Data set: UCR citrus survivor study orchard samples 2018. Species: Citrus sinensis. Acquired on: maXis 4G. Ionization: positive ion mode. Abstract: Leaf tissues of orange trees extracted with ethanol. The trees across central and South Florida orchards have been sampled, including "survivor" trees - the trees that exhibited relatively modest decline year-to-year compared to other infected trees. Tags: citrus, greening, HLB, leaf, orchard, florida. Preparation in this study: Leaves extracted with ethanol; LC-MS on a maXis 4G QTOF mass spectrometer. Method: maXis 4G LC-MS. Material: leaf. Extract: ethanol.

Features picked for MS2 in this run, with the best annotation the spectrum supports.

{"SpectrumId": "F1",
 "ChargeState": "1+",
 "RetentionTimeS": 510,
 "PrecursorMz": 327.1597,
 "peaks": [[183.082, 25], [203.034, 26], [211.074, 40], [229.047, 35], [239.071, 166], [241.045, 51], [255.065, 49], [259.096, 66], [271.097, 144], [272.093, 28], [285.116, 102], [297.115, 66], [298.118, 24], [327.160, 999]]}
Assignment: Likely formula C20H22O4 ([M+H]+, ion C20H23O4+).
Peak assignments: 327.160 = C20H23O4+ precursor | 271.097 = C16H15O4+ loss of C4H8 | 259.096 = C15H15O4+ loss of C5H8 | 255.065 = C15H11O4+ loss of C5H12 | 239.071 = C15H11O3+ loss of C5H12O | 211.074 = C14H11O2+ loss of C6H12O2 | 203.034 = C11H7O4+ loss of C9H16
Ranked candidates for C20H22O4 [M+H]+: Dentatin, C=CC(C)(C)c1c2c(c(OC)c3ccc(=O)oc13)C=CC(C)(C)O2, p=0.29 | C=CC(C)(C)c1c(OC)c2c(c3ccc(=O)oc13)OC(C)(C)C=C2, p=0.17 | not listed, p=0.54

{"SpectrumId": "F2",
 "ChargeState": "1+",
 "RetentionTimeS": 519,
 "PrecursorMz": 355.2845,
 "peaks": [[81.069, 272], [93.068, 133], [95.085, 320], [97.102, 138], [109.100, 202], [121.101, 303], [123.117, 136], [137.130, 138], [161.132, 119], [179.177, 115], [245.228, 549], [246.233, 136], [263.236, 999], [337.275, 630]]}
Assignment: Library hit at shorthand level: MG 18:2 | C21H38O4 | [M+H]+. (monoacylglycerol).
Peak assignments: 263.236 = C18H31O+ loss of C3H8O3 | 161.132 = C12H17+ loss of C9H22O4 | 123.117 = C9H15+ | 121.101 = C9H13+ | 97.102 = C7H13+ | 95.085 = C7H11+ | 81.069 = C6H9+

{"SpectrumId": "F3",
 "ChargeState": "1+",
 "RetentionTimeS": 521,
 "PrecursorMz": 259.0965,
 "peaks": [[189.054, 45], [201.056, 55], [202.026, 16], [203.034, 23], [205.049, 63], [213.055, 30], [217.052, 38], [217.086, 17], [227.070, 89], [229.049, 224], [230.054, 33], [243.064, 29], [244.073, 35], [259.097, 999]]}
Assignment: Composition C15H15O4+; not identified further. Class: Coumarins and derivatives.
Peak assignments: 259.097 = C15H15O4+ precursor | 244.073 = C14H12O4+• | 243.064 = C14H11O4+ loss of CH4 | 229.049 = C13H9O4+ loss of C2H6 | 227.070 = C14H11O3+ loss of CH4O | 217.086 = C13H13O3+ loss of C2H2O | 213.055 = C13H9O3+ loss of C2H6O | 205.049 = C11H9O4+ loss of C4H6 | 203.034 = C11H7O4+ loss of C4H8 | 189.054 = C11H9O3+ loss of C4H6O

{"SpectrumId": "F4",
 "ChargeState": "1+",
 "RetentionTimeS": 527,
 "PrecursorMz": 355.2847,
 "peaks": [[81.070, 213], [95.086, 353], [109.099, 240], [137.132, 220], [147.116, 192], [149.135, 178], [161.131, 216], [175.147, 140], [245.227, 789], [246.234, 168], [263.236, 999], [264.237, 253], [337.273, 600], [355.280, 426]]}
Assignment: Likely formula C21H38O4 ([M+H]+, ion C21H39O4+).
Peak assignments: 355.280 = C21H39O4+ precursor | 337.273 = C21H37O3+ loss of H2O | 263.236 = C18H31O+ loss of C3H8O3 | 246.234 = C18H30+• | 245.227 = C18H29+ loss of C3H10O4 | 175.147 = C13H19+ loss of C8H20O4 | 147.116 = C11H15+ | 137.132 = C10H17+ | 95.086 = C7H11+ | 81.070 = C6H9+

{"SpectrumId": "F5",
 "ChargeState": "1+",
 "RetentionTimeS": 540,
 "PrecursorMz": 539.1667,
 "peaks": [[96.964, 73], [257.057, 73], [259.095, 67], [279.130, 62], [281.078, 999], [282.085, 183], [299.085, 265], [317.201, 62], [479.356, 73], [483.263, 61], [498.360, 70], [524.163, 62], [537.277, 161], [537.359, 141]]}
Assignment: Composition C30H28NaO8+; not identified further.
Peak assignments: 282.085 = C15H15NaO4+• | 281.078 = C15H14NaO4+ | 259.095 = C15H15O4+ | 257.057 = C16H10NaO2+

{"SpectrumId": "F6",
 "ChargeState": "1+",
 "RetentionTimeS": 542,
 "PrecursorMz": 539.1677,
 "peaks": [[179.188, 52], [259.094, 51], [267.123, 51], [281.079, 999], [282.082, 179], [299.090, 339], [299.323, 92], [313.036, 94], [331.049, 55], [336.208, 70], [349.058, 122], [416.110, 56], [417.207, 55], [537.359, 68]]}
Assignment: Composition C30H28NaO8+; not identified further.
Peak assignments: 299.090 = C17H15O5+ | 281.079 = C17H13O4+ | 259.094 = C13H16NaO4+

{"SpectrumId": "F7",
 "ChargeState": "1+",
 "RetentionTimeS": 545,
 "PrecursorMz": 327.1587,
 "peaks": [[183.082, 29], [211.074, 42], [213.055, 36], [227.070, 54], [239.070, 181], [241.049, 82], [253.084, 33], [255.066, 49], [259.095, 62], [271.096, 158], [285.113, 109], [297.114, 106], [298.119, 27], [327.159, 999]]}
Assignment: Likely formula C20H22O4 ([M+H]+, ion C20H23O4+).
Peak assignments: 327.159 = C20H23O4+ precursor | 271.096 = C16H15O4+ loss of C4H8 | 259.095 = C15H15O4+ loss of C5H8 | 255.066 = C15H11O4+ loss of C5H12 | 241.049 = C14H9O4+ loss of C6H14 | 239.070 = C15H11O3+ loss of C5H12O | 227.070 = C14H11O3+ loss of C6H12O | 213.055 = C13H9O3+ loss of C7H14O | 211.074 = C14H11O2+ loss of C6H12O2
Ranked candidates for C20H22O4 [M+H]+: Dentatin, C=CC(C)(C)c1c2c(c(OC)c3ccc(=O)oc13)C=CC(C)(C)O2, p=0.29 | C=CC(C)(C)c1c(OC)c2c(c3ccc(=O)oc13)OC(C)(C)C=C2, p=0.17 | not listed, p=0.54

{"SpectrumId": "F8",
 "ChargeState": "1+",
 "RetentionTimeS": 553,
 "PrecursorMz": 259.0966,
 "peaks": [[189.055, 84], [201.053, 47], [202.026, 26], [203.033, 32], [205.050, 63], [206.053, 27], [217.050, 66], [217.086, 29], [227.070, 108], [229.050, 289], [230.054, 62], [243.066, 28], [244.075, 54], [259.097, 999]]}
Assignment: Likely formula C15H14O4 ([M+H]+, ion C15H15O4+). Class: Coumarins and derivatives.
Peak assignments: 259.097 = C15H15O4+ precursor | 229.050 = C13H9O4+ loss of C2H6 | 227.070 = C14H11O3+ loss of CH4O | 217.086 = C13H13O3+ loss of C2H2O | 217.050 = C12H9O4+ loss of C3H6 | 203.033 = C11H7O4+ loss of C4H8 | 189.055 = C11H9O3+ loss of C4H6O
Ranked candidates for C15H14O4 [M+H]+: Xanthoxyletin, COc1c2c(cc3oc(=O)ccc13)OC(C)(C)C=C2, p=0.24 | 5-Methoxyseselin, COc1cc2c(c3oc(=O)ccc13)C=CC(C)(C)O2, p=0.07 | not listed, p=0.69

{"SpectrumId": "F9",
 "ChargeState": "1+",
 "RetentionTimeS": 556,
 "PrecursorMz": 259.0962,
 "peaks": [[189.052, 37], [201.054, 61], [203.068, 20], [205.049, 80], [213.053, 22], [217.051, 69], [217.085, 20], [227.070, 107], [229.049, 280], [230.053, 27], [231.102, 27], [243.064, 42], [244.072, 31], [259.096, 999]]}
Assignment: Composition C15H15O4+; not identified further. Class: Coumarins and derivatives.
Peak assignments: 259.096 = C15H15O4+ precursor | 244.072 = C14H12O4+• | 243.064 = C14H11O4+ loss of CH4 | 229.049 = C13H9O4+ loss of C2H6 | 227.070 = C14H11O3+ loss of CH4O | 217.085 = C13H13O3+ loss of C2H2O | 205.049 = C11H9O4+ loss of C4H6 | 201.054 = C12H9O3+ loss of C3H6O

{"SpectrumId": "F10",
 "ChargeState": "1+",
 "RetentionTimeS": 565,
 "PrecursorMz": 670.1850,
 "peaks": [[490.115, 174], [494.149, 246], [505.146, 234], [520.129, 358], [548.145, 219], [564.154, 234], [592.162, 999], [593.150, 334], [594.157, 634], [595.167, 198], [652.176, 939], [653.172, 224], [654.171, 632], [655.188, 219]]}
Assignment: C30H27F3N7O8+ fits the precursor and fragments; [M+H]+ of C30H26F3N7O8. Structure not assigned.
Peak assignments: 652.176 = C30H25F3N7O7+ loss of H2O | 595.167 = C29H24F3N5O6+• | 594.157 = C29H23F3N5O6+ loss of CH4N2O2 | 593.150 = C29H22F3N5O6+• | 564.154 = C27H22F2N6O6+•

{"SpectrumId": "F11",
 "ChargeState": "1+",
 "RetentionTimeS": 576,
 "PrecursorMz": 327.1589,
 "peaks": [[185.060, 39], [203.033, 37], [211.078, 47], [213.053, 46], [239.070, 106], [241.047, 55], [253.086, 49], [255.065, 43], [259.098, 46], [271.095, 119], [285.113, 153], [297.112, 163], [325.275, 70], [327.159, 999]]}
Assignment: Likely formula C20H22O4 ([M+H]+, ion C20H23O4+).
Peak assignments: 327.159 = C20H23O4+ precursor | 297.112 = C18H17O4+ loss of C2H6 | 271.095 = C16H15O4+ loss of C4H8 | 255.065 = C15H11O4+ loss of C5H12 | 253.086 = C16H13O3+ loss of C4H10O | 239.070 = C15H11O3+ loss of C5H12O | 213.053 = C13H9O3+ loss of C7H14O | 203.033 = C11H7O4+ loss of C9H16
Ranked candidates for C20H22O4 [M+H]+: Dentatin, C=CC(C)(C)c1c2c(c(OC)c3ccc(=O)oc13)C=CC(C)(C)O2, p=0.29 | C=CC(C)(C)c1c(OC)c2c(c3ccc(=O)oc13)OC(C)(C)C=C2, p=0.17 | not listed, p=0.54

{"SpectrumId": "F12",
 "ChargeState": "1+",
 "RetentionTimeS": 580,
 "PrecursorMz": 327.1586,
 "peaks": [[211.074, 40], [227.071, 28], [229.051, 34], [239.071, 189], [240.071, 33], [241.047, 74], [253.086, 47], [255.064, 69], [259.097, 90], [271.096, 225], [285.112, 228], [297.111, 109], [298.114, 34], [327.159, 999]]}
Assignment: Likely formula C20H22O4 ([M+H]+, ion C20H23O4+).
Peak assignments: 327.159 = C20H23O4+ precursor | 297.111 = C18H17O4+ loss of C2H6 | 285.112 = C17H17O4+ loss of C3H6 | 271.096 = C16H15O4+ loss of C4H8 | 259.097 = C15H15O4+ loss of C5H8 | 255.064 = C15H11O4+ loss of C5H12 | 253.086 = C16H13O3+ loss of C4H10O | 239.071 = C15H11O3+ loss of C5H12O
Ranked candidates for C20H22O4 [M+H]+: Dentatin, C=CC(C)(C)c1c2c(c(OC)c3ccc(=O)oc13)C=CC(C)(C)O2, p=0.29 | C=CC(C)(C)c1c(OC)c2c(c3ccc(=O)oc13)OC(C)(C)C=C2, p=0.17 | not listed, p=0.54

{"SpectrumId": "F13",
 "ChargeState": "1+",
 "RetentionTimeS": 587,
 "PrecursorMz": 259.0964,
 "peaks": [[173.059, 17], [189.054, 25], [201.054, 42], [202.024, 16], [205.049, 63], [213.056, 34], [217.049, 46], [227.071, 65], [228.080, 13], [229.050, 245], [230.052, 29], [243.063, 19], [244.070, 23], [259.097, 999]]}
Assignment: Likely formula C15H14O4 ([M+H]+, ion C15H15O4+). Class: Coumarins and derivatives.
Peak assignments: 259.097 = C15H15O4+ precursor | 229.050 = C13H9O4+ loss of C2H6 | 227.071 = C14H11O3+ loss of CH4O | 217.049 = C12H9O4+ loss of C3H6 | 205.049 = C11H9O4+ loss of C4H6 | 201.054 = C12H9O3+ loss of C3H6O | 189.054 = C11H9O3+ loss of C4H6O | 173.059 = C11H9O2+ loss of C4H6O2
Ranked candidates for C15H14O4 [M+H]+: Xanthoxyletin, COc1c2c(cc3oc(=O)ccc13)OC(C)(C)C=C2, p=0.24 | 5-Methoxyseselin, COc1cc2c(c3oc(=O)ccc13)C=CC(C)(C)O2, p=0.07 | not listed, p=0.69

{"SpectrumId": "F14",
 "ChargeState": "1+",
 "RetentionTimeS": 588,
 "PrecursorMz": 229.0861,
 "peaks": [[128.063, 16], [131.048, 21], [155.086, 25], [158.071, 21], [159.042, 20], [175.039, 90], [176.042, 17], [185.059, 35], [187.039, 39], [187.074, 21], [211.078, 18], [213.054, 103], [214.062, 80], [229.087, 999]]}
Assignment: Likely formula C14H12O3 ([M+H]+, ion C14H13O3+).
Peak assignments: 229.087 = C14H13O3+ precursor | 214.062 = C13H10O3+• | 213.054 = C13H9O3+ loss of CH4 | 187.039 = C11H7O3+ loss of C3H6 | 185.059 = C12H9O2+ loss of C2H4O | 175.039 = C10H7O3+ loss of C4H6 | 155.086 = C12H11+ loss of C2H2O3 | 131.048 = C9H7O+ loss of C5H6O2
Ranked candidates for C14H12O3 [M+H]+: Seselin, CC1(C)C=Cc2c(ccc3ccc(=O)oc23)O1, p=0.19 | Xanthyletin, CC1(C)C=Cc2cc3ccc(=O)oc3cc2O1, p=0.11 | not listed, p=0.70

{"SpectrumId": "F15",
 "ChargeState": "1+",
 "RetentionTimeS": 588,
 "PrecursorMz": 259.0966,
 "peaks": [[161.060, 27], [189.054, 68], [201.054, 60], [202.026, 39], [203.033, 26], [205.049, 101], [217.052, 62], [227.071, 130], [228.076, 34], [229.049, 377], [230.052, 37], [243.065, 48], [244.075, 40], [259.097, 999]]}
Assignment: Likely formula C15H14O4 ([M+H]+, ion C15H15O4+). Class: Coumarins and derivatives.
Peak assignments: 259.097 = C15H15O4+ precursor | 243.065 = C14H11O4+ loss of CH4 | 229.049 = C13H9O4+ loss of C2H6 | 205.049 = C11H9O4+ loss of C4H6 | 203.033 = C11H7O4+ loss of C4H8 | 202.026 = C11H6O4+• | 201.054 = C12H9O3+ loss of C3H6O | 189.054 = C11H9O3+ loss of C4H6O | 161.060 = C10H9O2+ loss of C5H6O2
Ranked candidates for C15H14O4 [M+H]+: Xanthoxyletin, COc1c2c(cc3oc(=O)ccc13)OC(C)(C)C=C2, p=0.24 | 5-Methoxyseselin, COc1cc2c(c3oc(=O)ccc13)C=CC(C)(C)O2, p=0.07 | not listed, p=0.69

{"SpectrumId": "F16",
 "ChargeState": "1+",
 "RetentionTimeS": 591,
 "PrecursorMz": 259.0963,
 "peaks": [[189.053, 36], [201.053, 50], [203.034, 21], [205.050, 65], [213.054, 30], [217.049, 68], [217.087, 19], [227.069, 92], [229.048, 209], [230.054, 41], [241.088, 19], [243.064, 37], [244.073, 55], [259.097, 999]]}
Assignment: Likely formula C15H14O4 ([M+H]+, ion C15H15O4+). Class: Coumarins and derivatives.
Peak assignments: 259.097 = C15H15O4+ precursor | 244.073 = C14H12O4+• | 243.064 = C14H11O4+ loss of CH4 | 229.048 = C13H9O4+ loss of C2H6 | 227.069 = C14H11O3+ loss of CH4O | 217.049 = C12H9O4+ loss of C3H6 | 213.054 = C13H9O3+ loss of C2H6O | 205.050 = C11H9O4+ loss of C4H6 | 203.034 = C11H7O4+ loss of C4H8 | 201.053 = C12H9O3+ loss of C3H6O
Ranked candidates for C15H14O4 [M+H]+: Xanthoxyletin, COc1c2c(cc3oc(=O)ccc13)OC(C)(C)C=C2, p=0.24 | 5-Methoxyseselin, COc1cc2c(c3oc(=O)ccc13)C=CC(C)(C)O2, p=0.07 | not listed, p=0.69

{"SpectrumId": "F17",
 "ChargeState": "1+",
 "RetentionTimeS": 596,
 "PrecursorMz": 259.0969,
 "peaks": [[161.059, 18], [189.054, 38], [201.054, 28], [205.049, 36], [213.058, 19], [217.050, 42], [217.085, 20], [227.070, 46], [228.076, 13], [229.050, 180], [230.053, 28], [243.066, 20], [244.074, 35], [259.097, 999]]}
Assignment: Composition C15H15O4+; not identified further. Class: Coumarins and derivatives.
Peak assignments: 259.097 = C15H15O4+ precursor | 243.066 = C14H11O4+ loss of CH4 | 229.050 = C13H9O4+ loss of C2H6 | 227.070 = C14H11O3+ loss of CH4O | 217.085 = C13H13O3+ loss of C2H2O | 217.050 = C12H9O4+ loss of C3H6 | 205.049 = C11H9O4+ loss of C4H6 | 201.054 = C12H9O3+ loss of C3H6O | 189.054 = C11H9O3+ loss of C4H6O | 161.059 = C10H9O2+ loss of C5H6O2

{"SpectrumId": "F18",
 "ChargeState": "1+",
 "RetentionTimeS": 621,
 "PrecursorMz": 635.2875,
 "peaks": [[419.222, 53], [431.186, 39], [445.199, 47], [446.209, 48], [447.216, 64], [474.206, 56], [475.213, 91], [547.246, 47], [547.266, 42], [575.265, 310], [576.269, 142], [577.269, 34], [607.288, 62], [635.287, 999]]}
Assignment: Likely formula C37H38N4O6 ([M+H]+, ion C37H39N4O6+). Class: Tetrapyrroles and derivatives.
Peak assignments: 635.287 = C37H39N4O6+ precursor | 607.288 = C36H39N4O5+ loss of CO | 575.265 = C35H35N4O4+ loss of C2H4O2 | 475.213 = C30H27N4O2+ loss of C7H12O4 | 474.206 = C32H28NO3+ loss of C5H11N3O3 | 445.199 = C28H29O5+ loss of C9H10N4O

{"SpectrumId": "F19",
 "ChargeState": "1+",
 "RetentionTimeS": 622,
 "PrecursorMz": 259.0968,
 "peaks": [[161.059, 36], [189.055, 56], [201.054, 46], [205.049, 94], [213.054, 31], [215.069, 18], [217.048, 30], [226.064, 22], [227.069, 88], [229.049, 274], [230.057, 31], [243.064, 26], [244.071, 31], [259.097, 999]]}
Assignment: Composition C15H15O4+; not identified further. Class: Coumarins and derivatives.
Peak assignments: 259.097 = C15H15O4+ precursor | 243.064 = C14H11O4+ loss of CH4 | 230.057 = C13H10O4+• | 229.049 = C13H9O4+ loss of C2H6 | 227.069 = C14H11O3+ loss of CH4O | 217.048 = C12H9O4+ loss of C3H6 | 213.054 = C13H9O3+ loss of C2H6O | 205.049 = C11H9O4+ loss of C4H6 | 201.054 = C12H9O3+ loss of C3H6O | 189.055 = C11H9O3+ loss of C4H6O | 161.059 = C10H9O2+ loss of C5H6O2

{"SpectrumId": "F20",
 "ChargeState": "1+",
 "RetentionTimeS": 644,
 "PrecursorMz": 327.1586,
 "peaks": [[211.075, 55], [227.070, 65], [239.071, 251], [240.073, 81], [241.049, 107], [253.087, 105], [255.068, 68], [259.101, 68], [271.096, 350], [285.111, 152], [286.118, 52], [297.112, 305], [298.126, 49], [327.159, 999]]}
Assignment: Likely formula C20H22O4 ([M+H]+, ion C20H23O4+).
Peak assignments: 327.159 = C20H23O4+ precursor | 297.112 = C18H17O4+ loss of C2H6 | 285.111 = C17H17O4+ loss of C3H6 | 271.096 = C16H15O4+ loss of C4H8 | 241.049 = C14H9O4+ loss of C6H14 | 227.070 = C14H11O3+ loss of C6H12O | 211.075 = C14H11O2+ loss of C6H12O2
Ranked candidates for C20H22O4 [M+H]+: Dentatin, C=CC(C)(C)c1c2c(c(OC)c3ccc(=O)oc13)C=CC(C)(C)O2, p=0.29 | C=CC(C)(C)c1c(OC)c2c(c3ccc(=O)oc13)OC(C)(C)C=C2, p=0.17 | not listed, p=0.54

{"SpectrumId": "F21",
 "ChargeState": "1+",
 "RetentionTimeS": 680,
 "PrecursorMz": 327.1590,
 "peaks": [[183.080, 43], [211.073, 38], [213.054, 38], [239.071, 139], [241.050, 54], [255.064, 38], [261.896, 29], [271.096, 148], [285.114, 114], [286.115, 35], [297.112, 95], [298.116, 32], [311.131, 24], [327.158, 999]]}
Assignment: Likely formula C20H22O4 ([M+H]+, ion C20H23O4+).
Peak assignments: 327.158 = C20H23O4+ precursor | 297.112 = C18H17O4+ loss of C2H6 | 271.096 = C16H15O4+ loss of C4H8 | 255.064 = C15H11O4+ loss of C5H12 | 239.071 = C15H11O3+ loss of C5H12O | 213.054 = C13H9O3+ loss of C7H14O | 183.080 = C13H11O+ loss of C7H12O3
Ranked candidates for C20H22O4 [M+H]+: Dentatin, C=CC(C)(C)c1c2c(c(OC)c3ccc(=O)oc13)C=CC(C)(C)O2, p=0.29 | C=CC(C)(C)c1c(OC)c2c(c3ccc(=O)oc13)OC(C)(C)C=C2, p=0.17 | not listed, p=0.54

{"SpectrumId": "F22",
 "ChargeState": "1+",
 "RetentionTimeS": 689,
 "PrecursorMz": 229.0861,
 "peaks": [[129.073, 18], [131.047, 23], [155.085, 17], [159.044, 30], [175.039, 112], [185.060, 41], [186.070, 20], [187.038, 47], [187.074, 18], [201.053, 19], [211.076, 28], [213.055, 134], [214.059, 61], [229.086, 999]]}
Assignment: Likely formula C14H12O3 ([M+H]+, ion C14H13O3+).
Peak assignments: 229.086 = C14H13O3+ precursor | 213.055 = C13H9O3+ loss of CH4 | 187.038 = C11H7O3+ loss of C3H6 | 185.060 = C12H9O2+ loss of C2H4O | 175.039 = C10H7O3+ loss of C4H6 | 159.044 = C10H7O2+ loss of C4H6O | 155.085 = C12H11+ loss of C2H2O3
Ranked candidates for C14H12O3 [M+H]+: Seselin, CC1(C)C=Cc2c(ccc3ccc(=O)oc23)O1, p=0.19 | Xanthyletin, CC1(C)C=Cc2cc3ccc(=O)oc3cc2O1, p=0.11 | not listed, p=0.70

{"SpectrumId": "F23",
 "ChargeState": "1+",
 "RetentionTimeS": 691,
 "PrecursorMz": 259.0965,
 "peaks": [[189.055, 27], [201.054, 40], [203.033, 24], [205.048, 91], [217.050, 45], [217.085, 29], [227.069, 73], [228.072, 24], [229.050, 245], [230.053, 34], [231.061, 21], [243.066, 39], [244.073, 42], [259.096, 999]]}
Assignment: Composition C15H15O4+; not identified further. Class: Coumarins and derivatives.
Peak assignments: 259.096 = C15H15O4+ precursor | 244.073 = C14H12O4+• | 229.050 = C13H9O4+ loss of C2H6 | 227.069 = C14H11O3+ loss of CH4O | 217.085 = C13H13O3+ loss of C2H2O | 217.050 = C12H9O4+ loss of C3H6 | 205.048 = C11H9O4+ loss of C4H6 | 203.033 = C11H7O4+ loss of C4H8 | 201.054 = C12H9O3+ loss of C3H6O | 189.055 = C11H9O3+ loss of C4H6O

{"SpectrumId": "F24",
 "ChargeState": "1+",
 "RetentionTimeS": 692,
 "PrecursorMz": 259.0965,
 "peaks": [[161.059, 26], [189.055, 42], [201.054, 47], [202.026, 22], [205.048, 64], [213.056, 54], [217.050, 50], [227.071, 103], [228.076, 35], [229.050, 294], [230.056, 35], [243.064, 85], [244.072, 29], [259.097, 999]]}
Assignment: Composition C15H15O4+; not identified further. Class: Coumarins and derivatives.
Peak assignments: 259.097 = C15H15O4+ precursor | 243.064 = C14H11O4+ loss of CH4 | 229.050 = C13H9O4+ loss of C2H6 | 227.071 = C14H11O3+ loss of CH4O | 217.050 = C12H9O4+ loss of C3H6 | 205.048 = C11H9O4+ loss of C4H6 | 201.054 = C12H9O3+ loss of C3H6O | 189.055 = C11H9O3+ loss of C4H6O | 161.059 = C10H9O2+ loss of C5H6O2

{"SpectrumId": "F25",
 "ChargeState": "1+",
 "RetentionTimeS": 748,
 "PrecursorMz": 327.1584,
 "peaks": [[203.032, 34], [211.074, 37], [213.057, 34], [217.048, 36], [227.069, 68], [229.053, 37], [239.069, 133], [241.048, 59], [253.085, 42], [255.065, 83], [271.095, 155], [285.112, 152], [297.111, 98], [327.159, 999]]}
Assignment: Likely formula C20H22O4 ([M+H]+, ion C20H23O4+).
Peak assignments: 297.111 = C18H17O4+ loss of C2H6 | 285.112 = C17H17O4+ loss of C3H6 | 271.095 = C16H15O4+ loss of C4H8 | 255.065 = C15H11O4+ loss of C5H12 | 253.085 = C16H13O3+ loss of C4H10O | 241.048 = C14H9O4+ loss of C6H14 | 227.069 = C14H11O3+ loss of C6H12O | 217.048 = C12H9O4+ loss of C8H14 | 211.074 = C14H11O2+ loss of C6H12O2
Ranked candidates for C20H22O4 [M+H]+: Dentatin, C=CC(C)(C)c1c2c(c(OC)c3ccc(=O)oc13)C=CC(C)(C)O2, p=0.29 | C=CC(C)(C)c1c(OC)c2c(c3ccc(=O)oc13)OC(C)(C)C=C2, p=0.17 | not listed, p=0.54

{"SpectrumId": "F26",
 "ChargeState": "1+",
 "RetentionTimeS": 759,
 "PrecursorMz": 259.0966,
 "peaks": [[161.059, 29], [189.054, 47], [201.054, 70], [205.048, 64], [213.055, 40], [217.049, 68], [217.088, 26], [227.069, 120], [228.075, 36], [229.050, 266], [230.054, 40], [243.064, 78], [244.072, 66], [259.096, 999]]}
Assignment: Likely formula C15H14O4 ([M+H]+, ion C15H15O4+). Class: Coumarins and derivatives.
Peak assignments: 259.096 = C15H15O4+ precursor | 244.072 = C14H12O4+• | 243.064 = C14H11O4+ loss of CH4 | 229.050 = C13H9O4+ loss of C2H6 | 227.069 = C14H11O3+ loss of CH4O | 217.049 = C12H9O4+ loss of C3H6 | 205.048 = C11H9O4+ loss of C4H6 | 201.054 = C12H9O3+ loss of C3H6O | 189.054 = C11H9O3+ loss of C4H6O | 161.059 = C10H9O2+ loss of C5H6O2
Ranked candidates for C15H14O4 [M+H]+: Xanthoxyletin, COc1c2c(cc3oc(=O)ccc13)OC(C)(C)C=C2, p=0.24 | 5-Methoxyseselin, COc1cc2c(c3oc(=O)ccc13)C=CC(C)(C)O2, p=0.07 | not listed, p=0.69

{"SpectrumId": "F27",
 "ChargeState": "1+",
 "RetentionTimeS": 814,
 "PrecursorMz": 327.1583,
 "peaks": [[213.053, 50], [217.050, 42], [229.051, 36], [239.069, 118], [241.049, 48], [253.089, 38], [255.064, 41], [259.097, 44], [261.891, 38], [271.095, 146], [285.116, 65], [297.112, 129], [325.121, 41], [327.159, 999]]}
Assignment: Likely formula C20H22O4 ([M+H]+, ion C20H23O4+).
Peak assignments: 327.159 = C20H23O4+ precursor | 297.112 = C18H17O4+ loss of C2H6 | 271.095 = C16H15O4+ loss of C4H8 | 255.064 = C15H11O4+ loss of C5H12 | 241.049 = C14H9O4+ loss of C6H14 | 239.069 = C15H11O3+ loss of C5H12O | 217.050 = C12H9O4+ loss of C8H14 | 213.053 = C13H9O3+ loss of C7H14O
Ranked candidates for C20H22O4 [M+H]+: Dentatin, C=CC(C)(C)c1c2c(c(OC)c3ccc(=O)oc13)C=CC(C)(C)O2, p=0.29 | C=CC(C)(C)c1c(OC)c2c(c3ccc(=O)oc13)OC(C)(C)C=C2, p=0.17 | not listed, p=0.54

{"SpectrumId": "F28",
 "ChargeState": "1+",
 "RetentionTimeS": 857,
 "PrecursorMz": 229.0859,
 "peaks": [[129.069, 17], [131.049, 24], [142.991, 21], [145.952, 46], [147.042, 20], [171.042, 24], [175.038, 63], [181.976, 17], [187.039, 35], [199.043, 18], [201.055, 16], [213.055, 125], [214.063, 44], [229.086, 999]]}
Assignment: Composition C14H13O3+; not identified further.
Peak assignments: 229.086 = C14H13O3+ precursor | 214.063 = C13H10O3+• | 213.055 = C13H9O3+ loss of CH4 | 201.055 = C12H9O3+ loss of C2H4 | 187.039 = C11H7O3+ loss of C3H6 | 175.038 = C10H7O3+ loss of C4H6 | 131.049 = C9H7O+ loss of C5H6O2 | 129.069 = C10H9+ loss of C4H4O3
Ranked candidates: Marmesin, CC(C)(O)C1Cc2cc3ccc(=O)oc3cc2O1 as [M+H-H2O]+, p=0.25 | 2-prop-1-en-2-yl-2,3-dihydrofuro[2,3-g]chromen-6-one, C=C(C)C1Cc2cc3oc(=O)ccc3cc2O1 as [M+H]+, p=0.10 | not listed, p=0.65

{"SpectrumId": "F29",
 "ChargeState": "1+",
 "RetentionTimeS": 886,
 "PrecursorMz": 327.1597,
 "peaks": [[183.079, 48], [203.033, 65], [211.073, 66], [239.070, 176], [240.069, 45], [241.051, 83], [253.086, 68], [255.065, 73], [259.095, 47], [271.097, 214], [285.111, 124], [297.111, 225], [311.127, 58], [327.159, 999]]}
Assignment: Likely formula C20H22O4 ([M+H]+, ion C20H23O4+).
Peak assignments: 327.159 = C20H23O4+ precursor | 311.127 = C19H19O4+ loss of CH4 | 297.111 = C18H17O4+ loss of C2H6 | 285.111 = C17H17O4+ loss of C3H6 | 259.095 = C15H15O4+ loss of C5H8 | 255.065 = C15H11O4+ loss of C5H12 | 253.086 = C16H13O3+ loss of C4H10O | 239.070 = C15H11O3+ loss of C5H12O | 203.033 = C11H7O4+ loss of C9H16 | 183.079 = C13H11O+ loss of C7H12O3
Ranked candidates for C20H22O4 [M+H]+: Dentatin, C=CC(C)(C)c1c2c(c(OC)c3ccc(=O)oc13)C=CC(C)(C)O2, p=0.29 | C=CC(C)(C)c1c(OC)c2c(c3ccc(=O)oc13)OC(C)(C)C=C2, p=0.17 | not listed, p=0.54

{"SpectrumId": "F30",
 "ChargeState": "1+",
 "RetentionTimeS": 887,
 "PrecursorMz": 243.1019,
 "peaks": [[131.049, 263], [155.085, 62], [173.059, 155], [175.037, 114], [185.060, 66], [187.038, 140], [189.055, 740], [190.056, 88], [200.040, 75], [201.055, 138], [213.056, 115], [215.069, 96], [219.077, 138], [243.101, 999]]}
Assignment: Composition C15H15O3+; not identified further. Class: Coumarins and derivatives.
Peak assignments: 243.101 = C15H15O3+ precursor | 201.055 = C12H9O3+ loss of C3H6 | 189.055 = C11H9O3+ loss of C4H6 | 187.038 = C11H7O3+ loss of C4H8 | 185.060 = C12H9O2+ loss of C3H6O | 173.059 = C11H9O2+ loss of C4H6O | 155.085 = C12H11+ loss of C3H4O3 | 131.049 = C9H7O+ loss of C6H8O2

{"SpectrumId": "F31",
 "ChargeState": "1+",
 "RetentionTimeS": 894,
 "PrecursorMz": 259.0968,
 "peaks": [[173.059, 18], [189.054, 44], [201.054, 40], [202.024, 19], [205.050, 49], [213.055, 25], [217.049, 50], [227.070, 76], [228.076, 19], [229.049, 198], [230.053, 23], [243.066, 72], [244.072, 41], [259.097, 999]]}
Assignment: Likely formula C15H14O4 ([M+H]+, ion C15H15O4+). Class: Coumarins and derivatives.
Peak assignments: 259.097 = C15H15O4+ precursor | 244.072 = C14H12O4+• | 229.049 = C13H9O4+ loss of C2H6 | 227.070 = C14H11O3+ loss of CH4O | 217.049 = C12H9O4+ loss of C3H6 | 213.055 = C13H9O3+ loss of C2H6O | 205.050 = C11H9O4+ loss of C4H6 | 201.054 = C12H9O3+ loss of C3H6O | 189.054 = C11H9O3+ loss of C4H6O | 173.059 = C11H9O2+ loss of C4H6O2
Ranked candidates for C15H14O4 [M+H]+: Xanthoxyletin, COc1c2c(cc3oc(=O)ccc13)OC(C)(C)C=C2, p=0.24 | 5-Methoxyseselin, COc1cc2c(c3oc(=O)ccc13)C=CC(C)(C)O2, p=0.07 | not listed, p=0.69

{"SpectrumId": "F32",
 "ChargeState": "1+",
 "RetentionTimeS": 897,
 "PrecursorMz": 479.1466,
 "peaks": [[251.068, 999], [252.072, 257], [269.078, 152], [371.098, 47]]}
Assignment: Composition C28H24NaO6+; not identified further. Class: Coumarins and derivatives.
Peak assignments: 269.078 = C14H14NaO4+ | 251.068 = C14H12NaO3+

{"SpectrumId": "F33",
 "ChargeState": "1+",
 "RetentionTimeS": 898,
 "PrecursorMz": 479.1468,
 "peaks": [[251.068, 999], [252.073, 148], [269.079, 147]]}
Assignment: Composition C28H24NaO6+; not identified further. Class: Coumarins and derivatives.
Peak assignments: 269.079 = C14H14NaO4+ | 251.068 = C14H12NaO3+

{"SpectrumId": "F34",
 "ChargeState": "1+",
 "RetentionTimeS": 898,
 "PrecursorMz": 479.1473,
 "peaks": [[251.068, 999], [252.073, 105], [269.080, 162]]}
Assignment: Composition C28H24NaO6+; not identified further. Class: Coumarins and derivatives.
Peak assignments: 269.080 = C16H13O4+ | 251.068 = C14H12NaO3+

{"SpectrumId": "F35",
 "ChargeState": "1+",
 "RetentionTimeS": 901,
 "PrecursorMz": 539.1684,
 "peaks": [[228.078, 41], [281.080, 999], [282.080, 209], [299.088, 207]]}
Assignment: Composition C30H28NaO8+; not identified further.
Peak assignments: 299.088 = C15H16NaO5+ | 281.080 = C17H13O4+
